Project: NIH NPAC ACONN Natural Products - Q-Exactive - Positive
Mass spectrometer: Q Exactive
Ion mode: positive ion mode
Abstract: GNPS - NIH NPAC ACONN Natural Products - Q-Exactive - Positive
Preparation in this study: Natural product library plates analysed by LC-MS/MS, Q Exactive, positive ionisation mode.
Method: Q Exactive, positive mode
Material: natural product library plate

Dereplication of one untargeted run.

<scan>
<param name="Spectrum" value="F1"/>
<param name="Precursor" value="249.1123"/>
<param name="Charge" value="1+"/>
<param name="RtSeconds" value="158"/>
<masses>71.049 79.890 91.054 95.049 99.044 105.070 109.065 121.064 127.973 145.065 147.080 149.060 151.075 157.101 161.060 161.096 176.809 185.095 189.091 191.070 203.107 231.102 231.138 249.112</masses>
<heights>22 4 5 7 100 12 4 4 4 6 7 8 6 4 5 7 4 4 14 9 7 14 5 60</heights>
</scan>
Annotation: The ion is C14H17O4+.
Fragment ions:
71.049 = C4H7O+ (C10H10O3 lost)
91.054 = C7H7+ (C7H10O4 lost)
95.049 = C6H7O+ (C8H10O3 lost)
99.044 = C5H7O2+ (C9H10O2 lost)
105.070 = C8H9+ (C6H8O4 lost)
109.065 = C7H9O+ (C7H8O3 lost)
121.064 = C8H9O+ (C6H8O3 lost)
145.065 = C10H9O+ (C4H8O3 lost)
147.080 = C10H11O+ (C4H6O3 lost)
149.060 = C9H9O2+ (C5H8O2 lost)
151.075 = C9H11O2+ (C5H6O2 lost)
157.101 = C12H13+ (C2H4O4 lost)
161.060 = C10H9O2+ (C4H8O2 lost)
161.096 = C11H13O+ (C3H4O3 lost)
185.095 = C13H13O+ (CH2O2 + H2O lost)
189.091 = C12H13O2+ (C2H4O2 lost)
191.070 = C11H11O3+ (C3H6O lost)
203.107 = C13H15O2+ (CH2O2 lost)
231.102 = C14H15O3+ (H2O lost)
249.112 = C14H17O4+ (precursor)

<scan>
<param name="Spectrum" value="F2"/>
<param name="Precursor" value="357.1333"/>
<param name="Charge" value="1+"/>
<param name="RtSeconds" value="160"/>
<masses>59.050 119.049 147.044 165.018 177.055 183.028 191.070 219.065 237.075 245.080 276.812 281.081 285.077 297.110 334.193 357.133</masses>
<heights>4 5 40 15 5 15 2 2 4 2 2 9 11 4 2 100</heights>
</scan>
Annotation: Level 3: C20H20O6 | [M+H]+ | CC(C)(O)C1Oc2cc3c(cc2C1O)C(=O)CC(c1ccc(O)cc1)O3 or isomer. (Phenylpropanoids and polyketides > Flavonoids).
Fragment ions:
119.049 = C8H7O+
147.044 = C9H7O2+
165.018 = C8H5O4+ (C12H16O2 lost)
177.055 = C10H9O3+ (C10H12O3 lost)
183.028 = C8H7O5+ (C12H14O lost)
191.070 = C11H11O3+ (C9H10O3 lost)
219.065 = C12H11O4+ (C8H10O2 lost)
237.075 = C12H13O5+ (C8H8O lost)
245.080 = C14H13O4+ (C6H8O2 lost)
281.081 = C17H13O4+ (C3H8O2 lost)
285.077 = C16H13O5+ (C4H8O lost)
357.133 = C20H21O6+ (precursor)

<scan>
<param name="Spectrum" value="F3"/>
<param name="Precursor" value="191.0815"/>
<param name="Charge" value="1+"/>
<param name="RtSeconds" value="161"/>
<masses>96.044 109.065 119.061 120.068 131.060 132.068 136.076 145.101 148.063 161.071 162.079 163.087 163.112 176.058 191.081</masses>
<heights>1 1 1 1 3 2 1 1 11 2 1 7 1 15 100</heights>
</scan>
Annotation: Ion C10H11N2O2+, likely [M+H]+ of C10H10N2O2; structure open.
Fragment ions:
96.044 = C5H6NO+ (C5H5NO lost)
109.065 = C7H9O+ (C3H2N2O lost)
119.061 = C7H7N2+ (C3H4O2 lost)
131.060 = C8H7N2+ (C2H4O2 lost)
132.068 = C8H8N2+•
136.076 = C8H10NO+ (C2HNO lost)
148.063 = C8H8N2O+•
161.071 = C9H9N2O+ (CH2O lost)
163.087 = C9H11N2O+ (CO lost)
176.058 = C9H8N2O2+•
191.081 = C10H11N2O2+ (precursor)
Chance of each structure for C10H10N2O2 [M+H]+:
COc1cc(-c2ccc[nH]2)[nH]c1C=O 50%
not listed 50%

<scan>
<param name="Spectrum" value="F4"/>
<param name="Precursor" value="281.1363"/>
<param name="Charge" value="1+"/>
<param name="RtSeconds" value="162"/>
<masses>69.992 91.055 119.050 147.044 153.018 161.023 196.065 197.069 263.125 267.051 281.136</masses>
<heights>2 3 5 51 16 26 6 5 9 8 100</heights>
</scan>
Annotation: Unassigned.

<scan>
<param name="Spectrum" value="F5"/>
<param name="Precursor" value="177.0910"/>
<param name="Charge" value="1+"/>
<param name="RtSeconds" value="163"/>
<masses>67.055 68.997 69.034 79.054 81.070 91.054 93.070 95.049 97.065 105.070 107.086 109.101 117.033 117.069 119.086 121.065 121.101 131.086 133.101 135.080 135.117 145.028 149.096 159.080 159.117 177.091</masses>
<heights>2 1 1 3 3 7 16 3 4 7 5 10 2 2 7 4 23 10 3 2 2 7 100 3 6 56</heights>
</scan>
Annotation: The ion is C11H13O2+.
Fragment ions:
91.054 = C7H7+ (C4H6O2 lost)
93.070 = C7H9+ (C4H4O2 lost)
105.070 = C8H9+ (C3H4O2 lost)
107.086 = C8H11+ (C3H2O2 lost)
119.086 = C9H11+ (C2H2O2 lost)
121.101 = C9H13+ (C2O2 lost)
131.086 = C10H11+ (CH2O2 lost)
149.096 = C10H13O+ (CO lost)
177.091 = C11H13O2+ (precursor)

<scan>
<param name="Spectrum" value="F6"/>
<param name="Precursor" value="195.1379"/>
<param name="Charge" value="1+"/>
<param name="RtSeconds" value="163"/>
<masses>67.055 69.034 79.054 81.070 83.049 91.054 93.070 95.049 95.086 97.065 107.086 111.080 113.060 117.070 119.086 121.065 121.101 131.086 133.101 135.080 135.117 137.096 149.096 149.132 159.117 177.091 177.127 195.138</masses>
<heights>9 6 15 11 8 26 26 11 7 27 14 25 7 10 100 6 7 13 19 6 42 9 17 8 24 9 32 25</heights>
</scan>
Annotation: The ion is C12H19O2+.
Fragment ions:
67.055 = C5H7+ (C7H12O2 lost)
69.034 = C4H5O+ (C8H14O lost)
79.054 = C6H7+ (C6H12O2 lost)
81.070 = C6H9+ (C6H10O2 lost)
83.049 = C5H7O+ (C7H12O lost)
91.054 = C7H7+ (C5H12O2 lost)
93.070 = C7H9+ (C5H10O2 lost)
95.049 = C6H7O+ (C6H12O lost)
95.086 = C7H11+ (C5H8O2 lost)
97.065 = C6H9O+ (C6H10O lost)
107.086 = C8H11+ (C4H8O2 lost)
111.080 = C7H11O+ (C5H8O lost)
113.060 = C6H9O2+ (C6H10 lost)
117.070 = C9H9+ (C3H10O2 lost)
119.086 = C9H11+ (C3H8O2 lost)
121.065 = C8H9O+ (C4H10O lost)
121.101 = C9H13+ (C3H6O2 lost)
131.086 = C10H11+ (C2H8O2 lost)
133.101 = C10H13+ (C2H6O2 lost)
135.080 = C9H11O+ (C3H8O lost)
135.117 = C10H15+ (C2H4O2 lost)
137.096 = C9H13O+ (C3H6O lost)
149.096 = C10H13O+ (C2H6O lost)
149.132 = C11H17+ (CH2O2 lost)
159.117 = C12H15+ (2 H2O lost)
177.127 = C12H17O+ (H2O lost)
195.138 = C12H19O2+ (precursor)

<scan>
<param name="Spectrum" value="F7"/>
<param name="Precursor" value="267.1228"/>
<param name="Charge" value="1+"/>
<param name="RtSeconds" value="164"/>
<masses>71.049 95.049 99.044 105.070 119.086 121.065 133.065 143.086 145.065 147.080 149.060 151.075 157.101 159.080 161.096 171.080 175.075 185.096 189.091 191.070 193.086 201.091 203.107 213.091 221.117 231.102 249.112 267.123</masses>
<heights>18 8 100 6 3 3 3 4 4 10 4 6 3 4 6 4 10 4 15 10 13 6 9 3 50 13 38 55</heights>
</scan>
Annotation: The ion is C14H19O5+.
Fragment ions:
71.049 = C4H7O+ (C10H12O4 lost)
95.049 = C6H7O+ (C8H12O4 lost)
99.044 = C5H7O2+ (C9H12O3 lost)
105.070 = C8H9+ (C6H10O5 lost)
143.086 = C11H11+ (C3H8O5 lost)
145.065 = C10H9O+ (C4H10O4 lost)
147.080 = C10H11O+ (C4H8O4 lost)
149.060 = C9H9O2+ (C5H10O3 lost)
151.075 = C9H11O2+ (C5H8O3 lost)
161.096 = C11H13O+ (C3H6O4 lost)
171.080 = C12H11O+ (C2H8O4 lost)
175.075 = C11H11O2+ (C3H8O3 lost)
189.091 = C12H13O2+ (C2H6O3 lost)
191.070 = C11H11O3+ (C3H8O2 lost)
193.086 = C11H13O3+ (C3H6O2 lost)
201.091 = C13H13O2+ (CH6O3 lost)
203.107 = C13H15O2+ (CH2O2 + H2O lost)
221.117 = C13H17O3+ (CH2O2 lost)
231.102 = C14H15O3+ (2 H2O lost)
249.112 = C14H17O4+ (H2O lost)
267.123 = C14H19O5+ (precursor)

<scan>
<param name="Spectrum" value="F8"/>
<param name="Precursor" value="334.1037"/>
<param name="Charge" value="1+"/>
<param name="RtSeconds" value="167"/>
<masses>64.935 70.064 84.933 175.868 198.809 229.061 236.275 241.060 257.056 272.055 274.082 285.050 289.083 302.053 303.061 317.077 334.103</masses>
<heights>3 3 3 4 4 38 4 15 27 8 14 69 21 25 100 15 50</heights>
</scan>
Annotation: Ion formula probably C15H16N3O6+.
Fragment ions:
229.061 = C12H9N2O3+ (C3H7NO3 lost)
241.060 = C13H9N2O3+ (C2H7NO3 lost)
257.056 = C13H9N2O4+ (C2H7NO2 lost)
272.055 = C14H10NO5+ (CH6N2O lost)
274.082 = C13H12N3O4+ (C2H4O2 lost)
285.050 = C14H9N2O5+ (CH7NO lost)
289.083 = C14H13N2O5+ (CH3NO lost)
302.053 = C14H10N2O6+•
303.061 = C14H11N2O6+ (CH5N lost)
317.077 = C15H13N2O6+ (NH3 lost)
334.103 = C15H16N3O6+ (precursor)

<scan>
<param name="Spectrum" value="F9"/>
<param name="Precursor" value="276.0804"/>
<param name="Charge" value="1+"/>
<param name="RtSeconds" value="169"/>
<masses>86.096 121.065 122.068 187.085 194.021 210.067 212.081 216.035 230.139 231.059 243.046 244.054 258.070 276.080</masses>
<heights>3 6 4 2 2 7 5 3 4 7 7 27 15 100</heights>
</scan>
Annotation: Tentative: Collismycin A (C13H13N3O2S, [M+H]+), COc1cc(-c2ccccn2)nc(C=NO)c1SC, or a close isomer.
Fragment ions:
210.067 = C12H8N3O+ (CH6OS lost)
212.081 = C12H10N3O+ (CH4OS lost)
216.035 = C11H8N2OS+•
231.059 = C12H11N2OS+ (CH3NO lost)
243.046 = C12H9N3OS+•
244.054 = C12H10N3OS+ (CH4O lost)
258.070 = C13H12N3OS+ (H2O lost)
276.080 = C13H14N3O2S+ (precursor)

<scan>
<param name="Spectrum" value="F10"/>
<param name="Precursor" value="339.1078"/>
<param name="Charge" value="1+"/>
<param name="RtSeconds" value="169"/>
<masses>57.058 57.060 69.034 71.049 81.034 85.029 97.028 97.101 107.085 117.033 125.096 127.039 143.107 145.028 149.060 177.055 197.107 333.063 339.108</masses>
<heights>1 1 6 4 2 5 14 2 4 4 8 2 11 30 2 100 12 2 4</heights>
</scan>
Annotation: The ion is C16H19O8+. Likely class: Cinnamic acids and derivatives.
Fragment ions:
69.034 = C4H5O+
71.049 = C4H7O+
85.029 = C4H5O2+
97.028 = C5H5O2+
107.085 = C8H11+
117.033 = C8H5O+
125.096 = C8H13O+
143.107 = C8H15O2+ (C8H4O6 lost)
145.028 = C9H5O2+ (C7H14O6 lost)
177.055 = C10H9O3+ (C6H10O5 lost)
339.108 = C16H19O8+ (precursor)

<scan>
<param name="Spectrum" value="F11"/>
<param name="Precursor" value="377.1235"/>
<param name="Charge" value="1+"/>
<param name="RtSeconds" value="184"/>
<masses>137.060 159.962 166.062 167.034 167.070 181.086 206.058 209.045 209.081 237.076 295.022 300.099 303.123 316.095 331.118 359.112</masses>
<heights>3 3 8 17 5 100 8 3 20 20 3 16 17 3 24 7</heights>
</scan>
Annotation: Ion C19H21O8+, likely [M+H]+ of C19H20O8; structure open.
Fragment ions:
167.034 = C8H7O4+
167.070 = C9H11O3+
181.086 = C10H13O3+ (C9H8O5 lost)
209.081 = C11H13O4+ (C8H8O4 lost)
237.076 = C12H13O5+ (C7H8O3 lost)
300.099 = C17H16O5+•
303.123 = C17H19O5+ (C2H2O3 lost)
331.118 = C18H19O6+ (CH2O2 lost)
359.112 = C19H19O7+ (H2O lost)
Chance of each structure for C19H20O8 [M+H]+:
COc1cc(O)c2c(c1)OC(c1cc(OC)c(OC)c(OC)c1)C(O)C2=O 48%
not listed 52%

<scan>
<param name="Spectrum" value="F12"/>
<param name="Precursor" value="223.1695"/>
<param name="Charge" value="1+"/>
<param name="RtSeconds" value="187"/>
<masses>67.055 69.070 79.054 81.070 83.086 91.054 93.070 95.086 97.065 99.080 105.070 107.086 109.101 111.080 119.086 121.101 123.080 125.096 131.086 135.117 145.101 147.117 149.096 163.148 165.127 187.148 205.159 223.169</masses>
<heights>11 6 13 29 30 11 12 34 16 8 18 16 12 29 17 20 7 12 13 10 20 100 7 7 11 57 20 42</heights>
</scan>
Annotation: The ion is C14H23O2+.
Fragment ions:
67.055 = C5H7+ (C9H16O2 lost)
69.070 = C5H9+ (C9H14O2 lost)
79.054 = C6H7+ (C8H16O2 lost)
81.070 = C6H9+ (C8H14O2 lost)
83.086 = C6H11+ (C8H12O2 lost)
91.054 = C7H7+ (C7H16O2 lost)
93.070 = C7H9+ (C7H14O2 lost)
95.086 = C7H11+ (C7H12O2 lost)
97.065 = C6H9O+ (C8H14O lost)
99.080 = C6H11O+ (C8H12O lost)
105.070 = C8H9+ (C6H14O2 lost)
107.086 = C8H11+ (C6H12O2 lost)
109.101 = C8H13+ (C6H10O2 lost)
111.080 = C7H11O+ (C7H12O lost)
119.086 = C9H11+ (C5H12O2 lost)
121.101 = C9H13+ (C5H10O2 lost)
123.080 = C8H11O+ (C6H12O lost)
125.096 = C8H13O+ (C6H10O lost)
135.117 = C10H15+ (C4H8O2 lost)
145.101 = C11H13+ (C3H10O2 lost)
147.117 = C11H15+ (C3H8O2 lost)
149.096 = C10H13O+ (C4H10O lost)
163.148 = C12H19+ (C2H4O2 lost)
165.127 = C11H17O+ (C3H6O lost)
187.148 = C14H19+ (2 H2O lost)
205.159 = C14H21O+ (H2O lost)
223.169 = C14H23O2+ (precursor)

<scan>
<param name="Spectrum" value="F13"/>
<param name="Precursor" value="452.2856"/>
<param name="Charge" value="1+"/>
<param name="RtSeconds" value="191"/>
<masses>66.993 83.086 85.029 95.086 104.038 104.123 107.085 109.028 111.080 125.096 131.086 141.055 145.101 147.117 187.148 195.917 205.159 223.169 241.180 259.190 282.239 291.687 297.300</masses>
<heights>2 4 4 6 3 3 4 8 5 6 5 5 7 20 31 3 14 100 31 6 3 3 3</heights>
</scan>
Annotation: Formula C21H38O9, ion [M+NH4]+. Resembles 13-oxo-7-[3,4,5-trihydroxy-6-(methoxymethyl)oxan-2-yl]oxytetradecanoic acid (COCC1OC(OC(CCCCCC(C)=O)CCCCCC(=O)O)C(O)C(O)C1O) but not peak for peak; possibly an isomer. Chain isomers are possible.
Fragment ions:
83.086 = C6H11+
85.029 = C4H5O2+
95.086 = C7H11+
107.085 = C8H11+
109.028 = C6H5O2+
111.080 = C7H11O+
125.096 = C8H13O+
131.086 = C10H11+
141.055 = C7H9O3+
145.101 = C11H13+
147.117 = C11H15+
187.148 = C14H19+
205.159 = C14H21O+
223.169 = C14H23O2+
241.180 = C14H25O3+
259.190 = C14H27O4+ (C7H15NO5 lost)

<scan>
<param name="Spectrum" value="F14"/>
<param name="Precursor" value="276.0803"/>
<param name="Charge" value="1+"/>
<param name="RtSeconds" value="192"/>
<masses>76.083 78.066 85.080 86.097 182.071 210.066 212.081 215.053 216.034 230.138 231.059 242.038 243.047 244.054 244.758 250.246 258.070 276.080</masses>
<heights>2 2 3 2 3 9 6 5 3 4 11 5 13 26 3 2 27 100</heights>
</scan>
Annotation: Formula C13H13N3O2S, ion [M+H]+. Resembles Collismycin A (COc1cc(-c2ccccn2)nc(C=NO)c1SC) but not peak for peak; possibly an isomer.
Fragment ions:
182.071 = C11H8N3+ (C2H6O2S lost)
210.066 = C12H8N3O+ (CH6OS lost)
212.081 = C12H10N3O+ (CH4OS lost)
231.059 = C12H11N2OS+ (CH3NO lost)
242.038 = C12H8N3OS+ (CH6O lost)
243.047 = C12H9N3OS+•
244.054 = C12H10N3OS+ (CH4O lost)
258.070 = C13H12N3OS+ (H2O lost)
276.080 = C13H14N3O2S+ (precursor)

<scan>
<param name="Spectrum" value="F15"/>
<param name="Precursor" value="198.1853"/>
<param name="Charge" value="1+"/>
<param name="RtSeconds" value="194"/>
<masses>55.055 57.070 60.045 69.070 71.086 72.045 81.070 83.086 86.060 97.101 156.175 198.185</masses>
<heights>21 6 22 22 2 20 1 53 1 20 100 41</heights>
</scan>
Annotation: Ion C12H24NO+, likely [M+H]+ of C12H23NO; structure open.
Fragment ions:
55.055 = C4H7+ (C8H17NO lost)
57.070 = C4H9+ (C8H15NO lost)
60.045 = C2H6NO+ (C10H18 lost)
69.070 = C5H9+ (C7H15NO lost)
72.045 = C3H6NO+ (C9H18 lost)
83.086 = C6H11+ (C6H13NO lost)
97.101 = C7H13+ (C5H11NO lost)
156.175 = C10H22N+ (C2H2O lost)
198.185 = C12H24NO+ (precursor)
Chance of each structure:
CCCCCC=CCCCNC(C)=O as [M+H]+ (in silico) 11%
CC(=O)NCCCCCCCC(C)(C)O as [M+H-H2O]+ (in silico) 3%
not listed 86%

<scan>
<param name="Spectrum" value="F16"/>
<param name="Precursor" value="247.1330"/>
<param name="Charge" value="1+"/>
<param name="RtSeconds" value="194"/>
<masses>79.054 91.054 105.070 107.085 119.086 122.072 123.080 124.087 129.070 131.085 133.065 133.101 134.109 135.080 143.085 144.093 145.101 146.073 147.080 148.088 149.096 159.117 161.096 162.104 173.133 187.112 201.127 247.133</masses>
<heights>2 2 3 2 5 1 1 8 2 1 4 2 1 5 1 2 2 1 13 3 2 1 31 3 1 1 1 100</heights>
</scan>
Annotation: The ion is C15H19O3+.
Fragment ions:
79.054 = C6H7+ (C9H12O3 lost)
91.054 = C7H7+ (C8H12O3 lost)
105.070 = C8H9+ (C7H10O3 lost)
107.085 = C8H11+ (C7H8O3 lost)
119.086 = C9H11+ (C6H8O3 lost)
129.070 = C10H9+ (C5H10O3 lost)
131.085 = C10H11+ (C5H8O3 lost)
133.065 = C9H9O+ (C6H10O2 lost)
133.101 = C10H13+ (C5H6O3 lost)
135.080 = C9H11O+ (C6H8O2 lost)
145.101 = C11H13+ (C4H6O3 lost)
147.080 = C10H11O+ (C5H8O2 lost)
148.088 = C10H12O+•
149.096 = C10H13O+ (C5H6O2 lost)
159.117 = C12H15+ (C3H4O3 lost)
161.096 = C11H13O+ (C4H6O2 lost)
162.104 = C11H14O+•
173.133 = C13H17+ (C2H2O3 lost)
201.127 = C14H17O+ (CH2O2 lost)
247.133 = C15H19O3+ (precursor)

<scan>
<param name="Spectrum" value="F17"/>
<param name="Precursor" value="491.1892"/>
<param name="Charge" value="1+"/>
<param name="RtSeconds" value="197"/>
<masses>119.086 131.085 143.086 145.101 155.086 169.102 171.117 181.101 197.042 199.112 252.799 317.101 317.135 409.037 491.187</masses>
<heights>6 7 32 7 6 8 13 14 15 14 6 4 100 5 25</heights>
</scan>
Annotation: Ion C23H32NaO10+, likely [M+Na]+ of C23H32O10; structure open.
Fragment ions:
119.086 = C9H11+
131.085 = C10H11+
143.086 = C11H11+
145.101 = C11H13+
155.086 = C12H11+
169.102 = C13H13+
171.117 = C13H15+
181.101 = C14H13+
197.042 = C7H10NaO5+
199.112 = C14H15O+
317.101 = C15H18NaO6+ (C8H14O4 lost)
317.135 = C16H22NaO5+ (C7H10O5 lost)
491.187 = C23H32NaO10+ (precursor)
Chance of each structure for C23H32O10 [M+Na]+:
C=C(C(=O)OC1CC2(C)C(O)CCC(C=O)C2C(O)C1C(=C)C(=O)OC)C(O)COC(C)=O 17%
C=CC1(C)CC(OC(=O)C(=C)C(O)COC(C)=O)C(C(=C)C(=O)OC)C(O)C1C1(CO)CO1 (in silico) 5%
not listed 78%

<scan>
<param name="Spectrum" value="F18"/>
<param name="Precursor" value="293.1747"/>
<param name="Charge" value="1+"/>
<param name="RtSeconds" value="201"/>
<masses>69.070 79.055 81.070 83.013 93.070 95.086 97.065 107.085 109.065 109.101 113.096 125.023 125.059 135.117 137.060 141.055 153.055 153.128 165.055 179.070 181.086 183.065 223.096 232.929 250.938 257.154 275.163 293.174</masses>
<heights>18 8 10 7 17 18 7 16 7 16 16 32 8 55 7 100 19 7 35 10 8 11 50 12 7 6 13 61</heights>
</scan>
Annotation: The ion is C17H25O4+.
Fragment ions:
69.070 = C5H9+
79.055 = C6H7+
81.070 = C6H9+
83.013 = C4H3O2+
93.070 = C7H9+
95.086 = C7H11+ (C10H14O4 lost)
97.065 = C6H9O+ (C11H16O3 lost)
107.085 = C8H11+ (C9H14O4 lost)
109.065 = C7H9O+ (C10H16O3 lost)
109.101 = C8H13+ (C9H12O4 lost)
113.096 = C7H13O+ (C10H12O3 lost)
125.023 = C6H5O3+ (C11H20O lost)
125.059 = C7H9O2+ (C10H16O2 lost)
135.117 = C10H15+ (C7H10O4 lost)
137.060 = C8H9O2+ (C9H16O2 lost)
141.055 = C7H9O3+ (C10H16O lost)
153.055 = C8H9O3+ (C9H16O lost)
153.128 = C10H17O+ (C7H8O3 lost)
165.055 = C9H9O3+ (C8H16O lost)
179.070 = C10H11O3+ (C7H14O lost)
181.086 = C10H13O3+ (C7H12O lost)
183.065 = C9H11O4+ (C8H14 lost)
223.096 = C12H15O4+ (C5H10 lost)
257.154 = C17H21O2+ (2 H2O lost)
275.163 = C17H23O3+ (H2O lost)
293.174 = C17H25O4+ (precursor)

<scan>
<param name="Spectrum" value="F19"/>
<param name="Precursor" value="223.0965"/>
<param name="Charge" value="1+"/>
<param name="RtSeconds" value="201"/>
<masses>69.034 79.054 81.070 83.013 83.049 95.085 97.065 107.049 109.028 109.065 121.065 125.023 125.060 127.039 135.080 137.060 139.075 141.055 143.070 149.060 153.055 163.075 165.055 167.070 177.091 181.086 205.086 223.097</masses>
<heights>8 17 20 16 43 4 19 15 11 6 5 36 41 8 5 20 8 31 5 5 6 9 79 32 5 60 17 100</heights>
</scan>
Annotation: The ion is C12H15O4+. Likely class: Pyrans.
Fragment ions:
69.034 = C4H5O+ (C8H10O3 lost)
79.054 = C6H7+ (C6H8O4 lost)
81.070 = C6H9+ (C6H6O4 lost)
83.013 = C4H3O2+ (C8H12O2 lost)
83.049 = C5H7O+ (C7H8O3 lost)
95.085 = C7H11+ (C5H4O4 lost)
97.065 = C6H9O+ (C6H6O3 lost)
107.049 = C7H7O+ (C5H8O3 lost)
109.028 = C6H5O2+ (C6H10O2 lost)
109.065 = C7H9O+ (C5H6O3 lost)
121.065 = C8H9O+ (C4H6O3 lost)
125.023 = C6H5O3+ (C6H10O lost)
125.060 = C7H9O2+ (C5H6O2 lost)
127.039 = C6H7O3+ (C6H8O lost)
135.080 = C9H11O+ (C3H4O3 lost)
137.060 = C8H9O2+ (C4H6O2 lost)
139.075 = C8H11O2+ (C4H4O2 lost)
141.055 = C7H9O3+ (C5H6O lost)
143.070 = C7H11O3+ (C5H4O lost)
149.060 = C9H9O2+ (C3H6O2 lost)
153.055 = C8H9O3+ (C4H6O lost)
163.075 = C10H11O2+ (C2H4O2 lost)
165.055 = C9H9O3+ (C3H6O lost)
167.070 = C9H11O3+ (C3H4O lost)
177.091 = C11H13O2+ (CH2O2 lost)
181.086 = C10H13O3+ (C2H2O lost)
205.086 = C12H13O3+ (H2O lost)
223.097 = C12H15O4+ (precursor)

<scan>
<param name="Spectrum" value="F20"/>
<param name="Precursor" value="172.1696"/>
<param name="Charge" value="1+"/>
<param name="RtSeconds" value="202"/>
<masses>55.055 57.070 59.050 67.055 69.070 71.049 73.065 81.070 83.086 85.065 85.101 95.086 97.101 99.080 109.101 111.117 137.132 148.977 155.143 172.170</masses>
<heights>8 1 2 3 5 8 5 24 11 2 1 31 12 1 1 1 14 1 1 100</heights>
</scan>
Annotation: The ion is C10H22NO+.
Fragment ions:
55.055 = C4H7+ (C6H15NO lost)
59.050 = C3H7O+ (C7H15N lost)
67.055 = C5H7+ (C5H15NO lost)
69.070 = C5H9+ (C5H13NO lost)
71.049 = C4H7O+ (C6H15N lost)
73.065 = C4H9O+ (C6H13N lost)
81.070 = C6H9+ (C4H13NO lost)
83.086 = C6H11+ (C4H11NO lost)
85.065 = C5H9O+ (C5H13N lost)
95.086 = C7H11+ (C3H11NO lost)
97.101 = C7H13+ (C3H9NO lost)
137.132 = C10H17+ (H2O + NH3 lost)
172.170 = C10H22NO+ (precursor)

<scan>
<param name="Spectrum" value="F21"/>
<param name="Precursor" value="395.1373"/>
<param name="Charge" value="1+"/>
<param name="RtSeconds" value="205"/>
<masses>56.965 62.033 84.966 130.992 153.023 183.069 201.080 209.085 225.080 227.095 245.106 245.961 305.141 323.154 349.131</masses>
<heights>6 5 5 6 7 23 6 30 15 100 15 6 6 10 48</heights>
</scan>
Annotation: No confident match or formula.

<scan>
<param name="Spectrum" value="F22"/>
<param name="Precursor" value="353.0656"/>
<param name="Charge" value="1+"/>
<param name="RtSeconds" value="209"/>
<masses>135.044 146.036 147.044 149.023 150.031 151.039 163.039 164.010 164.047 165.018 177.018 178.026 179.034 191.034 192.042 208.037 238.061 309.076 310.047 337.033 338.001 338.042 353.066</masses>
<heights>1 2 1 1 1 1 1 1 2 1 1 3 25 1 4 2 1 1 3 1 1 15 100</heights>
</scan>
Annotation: [M+H]+ of Daphnoretin (C19H12O7); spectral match. COc1cc2cc(Oc3ccc4ccc(=O)oc4c3)c(=O)oc2cc1O.
Fragment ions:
177.018 = C9H5O4+ (C10H8O3 lost)
178.026 = C9H6O4+•
179.034 = C9H7O4+ (C10H6O3 lost)
191.034 = C10H7O4+ (C9H6O3 lost)
192.042 = C10H8O4+•
309.076 = C18H13O5+ (CO2 lost)
310.047 = C17H10O6+•
338.042 = C18H10O7+•
353.066 = C19H13O7+ (precursor)
